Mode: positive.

{"id": 1, "charge": "1+", "selected_ion_mz": 373.1402, "masses": [136.0759, 154.0863, 188.0344, 194.0447, 206.0451, 208.0609, 220.0609, 345.1445, 359.1244, 373.1401], "heights": [0.03, 0.09, 0.02, 0.03, 1.00, 0.07, 0.76, 0.04, 0.06, 0.33], "ion": ["", "C8H12NO2+", "", "", "C10H8NO4+ (loss of C9H13NO2)", "C10H10NO4+ (loss of C9H11NO2)", "C11H10NO4+ (loss of C8H11NO2)", "C18H21N2O5+ (loss of CO)", "C18H19N2O6+ (loss of CH2)", "C19H21N2O6+ precursor"]}
ID: Tentative composition C19H21N2O6+. tR 2.7 min.

{"id": 2, "charge": "1+", "selected_ion_mz": 476.2502, "masses": [85.0286, 95.0856, 97.0284, 105.0701, 119.0858, 127.0392, 133.1015, 147.1170, 175.1485, 193.1590], "heights": [0.05, 0.04, 0.02, 0.02, 0.15, 0.05, 0.17, 0.02, 1.00, 0.07], "ion": ["C4H5O2+", "C7H11+", "", "", "C9H11+", "C6H7O3+", "C10H13+", "", "C13H19+", "C13H21O+"]}
ID: Ion C22H38NO10+, likely [M+NH4]+ of C22H34O10; structure open. tR 2.8 min.
Structure candidates for C22H34O10 [M+NH4]+, most likely first: 26% CC1=CC(=O)CC(C)(C)C1CCC(C)OC1OC(COC(=O)CC(=O)O)C(O)C(O)C1O | 74% not listed

{"id": 3, "charge": "1+", "selected_ion_mz": 183.1496, "masses": [85.0650, 100.0758, 156.1386, 183.1495], "heights": [0.11, 0.13, 1.00, 0.15], "ion": ["C5H9O+ (loss of C5H10N2)", "C5H10NO+ (loss of C5H9N)", "C9H18NO+ (loss of HCN)", "C10H19N2O+ precursor"]}
ID: Ion C10H19N2O+, likely [M+H]+ of C10H18N2O; structure open. tR 2.9 min.

{"id": 4, "charge": "1+", "selected_ion_mz": 207.0650, "masses": [91.0544, 105.0337, 119.0493, 147.0442, 157.0398, 164.0475, 175.0393, 179.0705, 192.0419, 207.0656], "heights": [0.35, 0.02, 0.72, 0.66, 0.03, 0.03, 1.00, 0.06, 0.05, 0.33], "ion": ["C7H7+ (loss of C4H4O4)", "", "C8H7O+ (loss of C3H4O3)", "C9H7O2+ (loss of C2H4O2)", "", "", "C10H7O3+ (loss of CH4O)", "C10H11O3+ (loss of CO)", "", "C11H11O4+ precursor"]}
ID: Ion formula C11H11O4+; adduct and structure open. Class: Cinnamic acids and derivatives. tR 2.9 min.

{"id": 5, "charge": "1+", "selected_ion_mz": 369.1183, "masses": [81.0338, 85.0286, 91.0544, 109.0285, 119.0493, 127.0392, 147.0443, 175.0393, 207.0656, 351.1080], "heights": [0.09, 0.03, 0.04, 0.04, 0.12, 0.02, 0.15, 0.53, 1.00, 0.11], "ion": ["C5H5O+", "", "", "C6H5O2+", "C8H7O+", "", "C9H7O2+", "C10H7O3+ (loss of C7H14O6)", "C11H11O4+ (loss of C6H10O5)", "C17H19O8+ (loss of H2O)"]}
ID: Ion formula C17H21O9+; adduct and structure open. Class: Cinnamic acids and derivatives. tR 2.9 min.

{"id": 6, "charge": "1+", "selected_ion_mz": 531.2240, "masses": [145.0287, 147.0442, 163.0392, 165.0554, 175.0395, 177.0549, 193.1222, 207.0646, 291.0860, 321.0966], "heights": [0.10, 1.00, 0.33, 0.04, 0.03, 0.29, 0.08, 0.07, 0.04, 0.04], "ion": ["C9H5O2+", "C9H7O2+", "C9H7O3+", "", "", "C10H9O3+", "C12H17O2+", "C11H11O4+", "", ""]}
ID: Tentative composition C28H35O10+. tR 2.9 min.

{"id": 7, "charge": "1+", "selected_ion_mz": 534.2186, "masses": [105.0700, 121.0649, 133.0649, 145.1014, 173.0964, 187.1120, 197.0964, 205.1227, 215.1071, 233.1176], "heights": [0.19, 0.24, 0.22, 0.33, 0.81, 0.45, 0.16, 0.25, 1.00, 0.64], "ion": ["C8H9+", "C8H9O+", "C9H9O+", "C11H13+", "C12H13O+", "C13H15O+", "C14H13O+", "C13H17O2+", "C14H15O2+", "C14H17O3+"]}
ID: Ion C23H36NO13+, likely [M+NH4]+ of C23H32O13; structure open. tR 2.9 min.

{"id": 8, "charge": "1+", "selected_ion_mz": 339.1079, "masses": [81.0338, 85.0286, 109.0285, 117.0336, 145.0286, 177.0548, 195.0653, 321.0971], "heights": [0.07, 0.03, 0.04, 0.04, 0.34, 1.00, 0.02, 0.11], "ion": ["C5H5O+", "", "C6H5O2+", "C8H5O+", "C9H5O2+ (loss of C7H14O6)", "C10H9O3+ (loss of C6H10O5)", "", "C16H17O7+ (loss of H2O)"]}
ID: Ion formula C16H19O8+; adduct and structure open. Class: Cinnamic acids and derivatives. tR 2.9 min.

{"id": 9, "charge": "1+", "selected_ion_mz": 679.2242, "masses": [283.0602, 295.0607, 309.0754, 313.0706, 337.0708, 367.0818, 379.0820, 397.0928, 415.1035, 433.1133], "heights": [0.48, 0.07, 0.08, 1.00, 0.44, 0.20, 0.17, 0.16, 0.20, 0.21], "ion": ["C16H11O5+", "C17H11O5+", "C18H13O5+", "C17H13O6+", "C19H13O6+", "C20H15O7+", "C21H15O7+", "C21H17O8+", "C21H19O9+", "C21H21O10+"]}
ID: Ion C32H39O16+, likely [M+H]+ of C32H38O16; structure open. tR 2.9 min.

{"id": 10, "charge": "1+", "selected_ion_mz": 596.2749, "masses": [117.0339, 121.0650, 145.0286, 163.0393, 177.0549, 181.0496, 307.0811, 321.0969, 325.0928, 339.1087], "heights": [0.03, 0.03, 0.21, 0.55, 1.00, 0.02, 0.03, 0.05, 0.02, 0.04], "ion": ["", "", "C9H5O2+", "C9H7O3+", "C10H9O3+", "", "", "C16H17O7+", "", "C16H19O8+"]}
ID: Ion C29H42NO12+, likely [M+NH4]+ of C29H38O12; structure open. tR 2.9 min.

{"id": 11, "charge": "1+", "selected_ion_mz": 469.1826, "masses": [75.0444, 83.0857, 138.0907, 143.0339, 194.0813, 220.0974, 231.1126, 277.1183, 355.0931, 452.1554], "heights": [1.00, 0.20, 0.18, 0.23, 0.21, 0.43, 0.23, 0.87, 0.26, 0.48], "ion": ["C3H7O2+", "C6H11+", "C8H12NO+", "C6H7O4+", "C10H12NO3+", "C12H14NO3+", "C13H15N2O2+", "C14H17N2O4+ (loss of C7H12O6)", "C18H15N2O6+ (loss of C3H14O4)", "C21H26NO10+ (loss of NH3)"]}
ID: Ion formula C21H29N2O10+; adduct and structure open. tR 3.0 min.

{"id": 12, "charge": "1+", "selected_ion_mz": 417.1301, "masses": [188.0711, 287.1029, 297.0870, 315.0976, 325.0822, 326.0900, 329.1134, 357.1088, 359.1968, 385.1033], "heights": [0.09, 0.14, 0.19, 1.00, 0.42, 0.09, 0.38, 0.62, 0.12, 0.16], "ion": ["C11H10NO2+", "C15H15N2O4+ (loss of C5H6O4)", "C16H13N2O4+ (loss of C4H8O4)", "C16H15N2O5+ (loss of C4H6O3)", "C17H13N2O5+ (loss of C3H8O3)", "", "C17H17N2O5+ (loss of C3H4O3)", "C18H17N2O6+ (loss of C2H4O2)", "", "C19H17N2O7+ (loss of CH4O)"]}
ID: Ion C20H21N2O8+, likely [M+H]+ of C20H20N2O8; structure open. tR 3.1 min.

{"id": 13, "charge": "1+", "selected_ion_mz": 607.2391, "masses": [91.0543, 119.0492, 147.0443, 175.0393, 207.0656, 351.1080, 369.1186], "heights": [0.03, 0.07, 0.10, 0.39, 1.00, 0.06, 0.04], "ion": ["", "C8H7O+", "C9H7O2+", "C10H7O3+", "C11H11O4+", "C17H19O8+", "C17H21O9+"]}
ID: Ion formula C30H39O13+; adduct and structure open. tR 3.1 min.

{"id": 14, "charge": "1+", "selected_ion_mz": 464.2495, "masses": [85.0286, 91.0544, 93.0701, 97.0286, 107.0857, 115.0391, 127.0391, 133.0497, 135.1169, 145.0497], "heights": [0.25, 0.12, 0.74, 0.27, 1.00, 0.23, 0.10, 0.18, 0.65, 0.13], "ion": ["C4H5O2+", "C7H7+", "C7H9+", "C5H5O2+", "C8H11+", "C5H7O3+", "C6H7O3+", "C5H9O4+", "C10H15+", "C6H9O4+"]}
ID: Level 3: C21H34O10 | [M+NH4]+ | CC1(C)C2CC=C(COC3OC(COC4OCC(O)(CO)C4O)C(O)C(O)C3O)C1C2 or isomer. Compound class: Lipids and lipid-like molecules / Prenol lipids. tR 3.1 min.

{"id": 15, "charge": "1+", "selected_ion_mz": 442.2657, "masses": [85.0286, 97.0286, 109.0286, 115.0391, 127.0391, 133.0497, 145.0497, 163.0603, 223.0607, 241.0710], "heights": [1.00, 0.61, 0.10, 0.30, 0.44, 0.29, 0.65, 0.17, 0.06, 0.07], "ion": ["C4H5O2+", "C5H5O2+", "C6H5O2+", "C5H7O3+", "C6H7O3+", "C5H9O4+", "C6H9O4+", "C6H11O5+", "C11H11O5+", "C11H13O6+"]}
ID: Putatively 2-octoxy-6-[[(2S,3R,4S,5R)-3,4,5-trihydroxyoxan-2-yl]oxymethyl]oxane-3,4,5-triol (C19H36O10, [M+NH4]+): O1C(COC2OCC(O)C(O)C2O)C(O)C(O)C(O)C1OCCCCCCCC A positional isomer or stereoisomer could give the same spectrum. Compound class: Lipids and lipid-like molecules / Fatty Acyls. tR 3.1 min.

{"id": 16, "charge": "1+", "selected_ion_mz": 389.1351, "masses": [136.0758, 154.0500, 241.0976, 259.1080, 269.0925, 277.1184, 287.1027, 305.1131, 329.1134, 357.1087], "heights": [0.42, 0.18, 0.18, 0.18, 0.12, 0.13, 0.88, 1.00, 0.24, 0.72], "ion": ["C8H10NO+", "C7H8NO3+", "C14H13N2O2+ (loss of C5H8O5)", "C14H15N2O3+ (loss of C5H6O4)", "C15H13N2O3+ (loss of C4H8O4)", "C14H17N2O4+ (loss of C5H4O3)", "C15H15N2O4+ (loss of C4H6O3)", "C15H17N2O5+ (loss of C4H4O2)", "C17H17N2O5+ (loss of C2H4O2)", "C18H17N2O6+ (loss of CH4O)"]}
ID: Ion C19H21N2O7+, likely [M+H]+ of C19H20N2O7; structure open. tR 3.1 min.

{"id": 17, "charge": "1+", "selected_ion_mz": 480.1870, "masses": [85.0286, 87.0078, 97.0285, 99.0442, 105.0185, 109.0286, 127.0391, 145.0497, 197.0966, 231.0508], "heights": [0.65, 0.21, 0.56, 0.20, 0.62, 0.25, 1.00, 0.46, 0.26, 0.27], "ion": ["C4H5O2+", "C3H3O3+", "C5H5O2+", "C5H7O2+", "C3H5O4+", "C6H5O2+", "C6H7O3+", "C6H9O4+", "C14H13O+", "C9H11O7+"]}
ID: Ion C23H30NO10+, likely [M+NH4]+ of C23H26O10; structure open. tR 3.1 min.
Structure candidates for C23H26O10 [M+NH4]+, most likely first: 16% O=C(O)CC(=O)OCC1OC(OC(c2ccccc2)C(O)c2ccccc2)C(O)C(O)C1O (in silico) | 84% not listed

{"id": 18, "charge": "1+", "selected_ion_mz": 402.2131, "masses": [105.0699, 119.0857, 143.0856, 145.1013, 157.1013, 159.1171, 185.1327, 187.1119, 205.1224, 245.1538], "heights": [0.24, 0.17, 0.15, 1.00, 0.24, 0.35, 0.43, 0.18, 0.34, 0.64], "ion": ["C8H9+", "C9H11+", "C11H11+", "C11H13+", "C12H13+", "C12H15+", "C14H17+", "C13H15O+", "C13H17O2+ (loss of C6H15NO6)", "C16H21O2+ (loss of C3H11NO6)"]}
ID: Ion C19H32NO8+, likely [M+NH4]+ of C19H28O8; structure open. tR 3.1 min.

{"id": 19, "charge": "1+", "selected_ion_mz": 580.2777, "masses": [119.0859, 133.0651, 145.0287, 145.1014, 147.1170, 177.0549, 189.1277, 195.0662, 321.0975, 339.1081], "heights": [0.04, 0.03, 0.10, 0.09, 0.14, 1.00, 0.41, 0.03, 0.06, 0.11], "ion": ["", "", "C9H5O2+", "C11H13+", "C11H15+", "C10H9O3+", "C13H17O+", "", "C16H17O7+", "C16H19O8+"]}
ID: Ion C29H42NO11+, likely [M+NH4]+ of C29H38O11; structure open. Class: Prenol lipids. tR 3.2 min.

{"id": 20, "charge": "1+", "selected_ion_mz": 337.1284, "masses": [105.0701, 121.0649, 133.0650, 145.1013, 159.0809, 159.1171, 173.0964, 187.1119, 197.0963, 215.1071], "heights": [0.32, 0.54, 0.25, 0.55, 0.20, 0.27, 1.00, 0.65, 0.26, 0.53], "ion": ["C8H9+", "C8H9O+", "C9H9O+", "C11H13+ (loss of C6H8O7)", "C11H11O+ (loss of C6H10O6)", "C12H15+ (loss of C5H6O7)", "C12H13O+ (loss of C5H8O6)", "C13H15O+ (loss of C4H6O6)", "C14H13O+ (loss of C3H8O6)", "C14H15O2+ (loss of C3H6O5)"]}
ID: Ion formula C17H21O7+; adduct and structure open. tR 3.4 min.

{"id": 21, "charge": "1+", "selected_ion_mz": 611.3046, "masses": [75.0443, 245.0636, 277.1774, 289.0531, 345.2403, 405.1673, 549.3020, 567.3155, 593.2958, 611.3051], "heights": [0.08, 0.10, 0.29, 0.34, 0.13, 0.20, 0.24, 0.32, 0.28, 1.00], "ion": ["C3H7O2+", "C8H14NaO7+", "C15H26NaO3+", "C9H14NaO9+", "C20H34NaO3+", "", "C28H46NaO9+ (loss of CH2O3)", "C28H48NaO10+ (loss of CO2)", "C29H46NaO11+ (loss of H2O)", "C29H48NaO12+ precursor"]}
ID: Ion C29H48NaO12+, likely [M+Na]+ of C29H48O12; structure open. Class: Prenol lipids. tR 3.4 min.

{"id": 22, "charge": "1+", "selected_ion_mz": 372.1660, "masses": [107.0856, 121.0648, 145.1013, 173.0963, 187.1120, 205.1225, 215.1071, 233.1175, 340.1027, 358.1115], "heights": [0.25, 0.30, 0.37, 1.00, 0.52, 0.26, 0.93, 0.56, 0.36, 0.68], "ion": ["C8H11+", "C8H9O+", "C11H13+", "C12H13O+ (loss of C5H13NO7)", "C13H15O+ (loss of C4H11NO7)", "C13H17O2+ (loss of C4H9NO6)", "C14H15O2+ (loss of C3H11NO6)", "C14H17O3+ (loss of C3H9NO5)", "", ""]}
ID: Ion C17H26NO8+, likely [M+NH4]+ of C17H22O8; structure open. tR 3.4 min.

{"id": 23, "charge": "1+", "selected_ion_mz": 410.2025, "masses": [85.0286, 87.0079, 97.0286, 99.0442, 105.0184, 109.0285, 127.0391, 145.0498, 159.0292, 231.0501], "heights": [0.86, 0.24, 0.55, 0.18, 0.58, 0.36, 1.00, 0.46, 0.29, 0.16], "ion": ["C4H5O2+", "C3H3O3+", "C5H5O2+", "C5H7O2+", "C3H5O4+", "C6H5O2+", "C6H7O3+", "C6H9O4+", "C6H7O5+", ""]}
ID: Ion C17H32NO10+, likely [M+NH4]+ of C17H28O10; structure open. tR 3.4 min.
Structure candidates for C17H28O10 [M+NH4]+, most likely first: 19% CCCCCCCC(=O)OC1OC(COC(=O)CC(=O)O)C(O)C(O)C1O (in silico) | 81% not listed

{"id": 24, "charge": "1+", "selected_ion_mz": 747.2867, "masses": [364.1029, 365.1110, 379.1266, 397.1376, 411.1532, 568.2276, 576.1961, 590.2126, 591.2208, 747.2858], "heights": [0.12, 0.14, 0.30, 0.18, 1.00, 0.15, 0.16, 0.17, 0.12, 0.26], "ion": ["C17H18NO8+", "", "", "", "", "", "C23H35N3O12P+ (loss of C8H13NO3)", "C24H37N3O12P+ (loss of C7H11NO3)", "", "C31H48N4O15P+ precursor"]}
ID: Ion C31H48N4O15P+; neutral C31H47N4O15P, RDBE 11; structure open. tR 3.5 min.

{"id": 25, "charge": "1+", "selected_ion_mz": 210.1129, "masses": [122.0966, 150.0917, 182.1179, 210.1128], "heights": [1.00, 0.05, 0.23, 0.14], "ion": ["C8H12N+ (loss of C3H4O3)", "C9H12NO+ (loss of C2H4O2)", "C10H16NO2+ (loss of CO)", "C11H16NO3+ precursor"]}
ID: Ion C11H16NO3+, likely [M+H]+ of C11H15NO3; structure open. tR 3.6 min.
Structure candidates for C11H15NO3 [M+H]+, most likely first: 11% methyl 2-(3-formyl-2,5-dimethylpyrrol-1-yl)propanoate, COC(=O)C(C)n1c(C)cc(C=O)c1C | 3% 2-(5-formyl-2,4-dimethyl-1H-pyrrol-3-yl)ethyl acetate, CC(=O)OCCc1c(C)[nH]c(C=O)c1C | 86% not listed

{"id": 26, "charge": "1+", "selected_ion_mz": 346.2599, "masses": [81.0701, 107.0856, 109.1013, 125.0963, 133.1016, 149.0965, 155.1072, 173.1175, 195.1383, 275.2005], "heights": [0.37, 0.40, 0.47, 0.26, 0.35, 0.28, 0.46, 1.00, 0.60, 0.77], "ion": ["C6H9+", "C8H11+", "C8H13+", "C8H13O+", "C10H13+", "C10H13O+ (loss of C8H23NO4)", "C9H15O2+ (loss of C9H21NO3)", "C9H17O3+ (loss of C9H19NO2)", "", "C18H27O2+ (loss of H9NO3)"]}
ID: Ion C18H36NO5+, likely [M+NH4]+ of C18H32O5; structure open. Class: Fatty Acyls. tR 3.6 min.

{"id": 27, "charge": "1+", "selected_ion_mz": 396.2239, "masses": [85.0286, 87.0079, 97.0286, 99.0442, 105.0184, 109.0286, 127.0391, 145.0497, 159.0291, 231.0504], "heights": [0.94, 0.35, 0.36, 0.16, 0.85, 0.32, 1.00, 0.35, 0.16, 0.28], "ion": ["C4H5O2+", "C3H3O3+", "C5H5O2+", "C5H7O2+", "C3H5O4+", "C6H5O2+", "C6H7O3+", "C6H9O4+", "C6H7O5+", ""]}
ID: Ion C17H34NO9+, likely [M+NH4]+ of C17H30O9; structure open. Class: Fatty Acyls. tR 3.6 min.
Structure candidates for C17H30O9 [M+NH4]+, most likely first: 17% CCCCCCCCOC1OC(COC(=O)CC(=O)O)C(O)C(O)C1O (in silico) | 83% not listed

{"id": 28, "charge": "1+", "selected_ion_mz": 257.1290, "masses": [184.1124, 200.0943, 201.1389, 212.1073, 228.0892, 229.0984, 229.1338, 241.0975, 242.1053, 257.1287], "heights": [0.10, 0.12, 0.11, 0.20, 0.34, 0.34, 0.71, 0.08, 0.48, 1.00], "ion": ["C13H14N+ (loss of C2H3NO2)", "C12H12N2O+•", "C13H17N2+ (loss of C2O2)", "C14H14NO+ (loss of CH3NO)", "C13H12N2O2+•", "C13H13N2O2+ (loss of C2H4)", "C14H17N2O+ (loss of CO)", "C14H13N2O2+ (loss of CH4)", "C14H14N2O2+•", "C15H17N2O2+ precursor"]}
ID: Ion formula C15H17N2O2+; adduct and structure open. tR 3.6 min.

{"id": 29, "charge": "1+", "selected_ion_mz": 357.1455, "masses": [138.0916, 148.0757, 172.0397, 204.0659, 206.0451, 220.0609, 251.1182, 311.1379, 339.1350, 357.1445], "heights": [0.11, 0.09, 0.41, 0.96, 1.00, 0.54, 0.04, 0.15, 0.25, 0.10], "ion": ["C8H12NO+", "C9H10NO+", "C10H6NO2+ (loss of C9H15NO3)", "C11H10NO3+ (loss of C8H11NO2)", "C10H8NO4+ (loss of C9H13NO)", "C11H10NO4+ (loss of C8H11NO)", "C16H15N2O+ (loss of C3H6O4)", "", "C19H19N2O4+ (loss of H2O)", "C19H21N2O5+ precursor"]}
ID: Ion formula C19H21N2O5+; adduct and structure open. tR 3.6 min.

{"id": 30, "charge": "1+", "selected_ion_mz": 226.1808, "masses": [81.0702, 83.0858, 95.0857, 97.1014, 107.0857, 121.1013, 163.1485, 180.1750, 181.1591, 226.1806], "heights": [0.26, 0.22, 0.20, 0.15, 0.20, 0.17, 0.35, 0.77, 0.13, 1.00], "ion": ["C6H9+ (loss of C7H15NO2)", "C6H11+ (loss of C7H13NO2)", "C7H11+ (loss of C6H13NO2)", "C7H13+ (loss of C6H11NO2)", "C8H11+ (loss of C5H13NO2)", "C9H13+ (loss of C4H11NO2)", "C12H19+ (loss of CH5NO2)", "C12H22N+ (loss of CH2O2)", "C12H21O+ (loss of CH3NO)", "C13H24NO2+ precursor"]}
ID: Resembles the [M+H-H2O]+ spectrum of Brassylic acid (O=C(O)CCCCCCCCCCCC(=O)O, m/z 227.1642); the precursor differs by +HN -O. 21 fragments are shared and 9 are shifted. That gives C13H24NO2+. The scaffold is a hypothesis. tR 3.7 min.

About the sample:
Species: Cucumis melo (melon)
Instrument: Q Exactive
Study design: Melon leaves were inoculated with Pseudomonas chlororaphis, Bacbacillus subtilis, a triple mutant, or combinations, to see how bacterization changes the leaf metabolome. Untreated leaves serve as controls, sampled 5 days after treatment.
Run details: treatment: co-inoculation Pseudomonas chlororaphis 1606 + Bacillus subtilis 3610; time: 5 days; material: leaves
Data set: bacterized leaves
